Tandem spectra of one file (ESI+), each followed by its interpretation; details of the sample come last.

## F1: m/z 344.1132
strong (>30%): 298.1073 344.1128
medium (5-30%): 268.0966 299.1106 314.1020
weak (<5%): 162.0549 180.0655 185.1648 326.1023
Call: C18H18NO6+; most likely C18H17NO6 as [M+H]+. No structure assigned. Estimated probability 0.82. Retention 2.7 min.
Assigned peaks: 268.0966 C16H14NO3+ (loss of C2H4O3); 298.1073 C17H16NO4+ (loss of CH2O2); 314.1020 C17H16NO5+ (loss of CH2O); 344.1128 precursor

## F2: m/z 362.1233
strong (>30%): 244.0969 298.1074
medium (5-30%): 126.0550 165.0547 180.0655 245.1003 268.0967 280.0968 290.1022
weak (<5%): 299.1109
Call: C18H20NO7+; most likely C18H19NO7 as [M+H]+. No structure assigned. Estimated probability 0.99. Retention 2.7 min.
Assigned peaks: 126.0550 C6H8NO2+; 165.0547 C9H9O3+; 180.0655 C9H10NO3+; 244.0969 C14H14NO3+; 268.0967 C16H14NO3+ (loss of C2H6O4); 280.0968 C17H14NO3+ (loss of CH6O4); 290.1022 C15H16NO5+ (loss of C3H4O2); 298.1074 C17H16NO4+ (loss of CH2O2 + H2O)

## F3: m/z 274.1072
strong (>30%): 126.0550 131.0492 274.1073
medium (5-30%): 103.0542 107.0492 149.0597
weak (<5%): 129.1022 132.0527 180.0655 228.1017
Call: Ion formula C15H16NO4+; adduct and structure open. Estimated probability 1.00. Retention 2.6 min.
Possible structures for C15H15NO4 [M+H]+ (probability): Cc1cc(O)cc(=O)n1C(Cc1ccccc1)C(=O)O: 0.18; Cc1c(O)c(=O)ccn1C(Cc1ccccc1)C(=O)O: 0.16; other: 0.66
Assigned peaks: 103.0542 C8H7+; 107.0492 C7H7O+; 126.0550 C6H8NO2+; 131.0492 C9H7O+; 149.0597 C9H9O2+; 180.0655 C9H10NO3+ (loss of C6H6O); 228.1017 C14H14NO2+ (loss of CH2O2); 274.1073 precursor

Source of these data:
Organism: Streptomyces sp.
Acquired on: Q Exactive
Sample: material: culture extract; extract: methanol; method: C18 reversed phase, positive mode DDA, Q Exactive; medium: ISP-2 agar; time: 14 days
Project: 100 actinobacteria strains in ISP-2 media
Keywords: Streptomyces, Natural Products, Actinobacteria
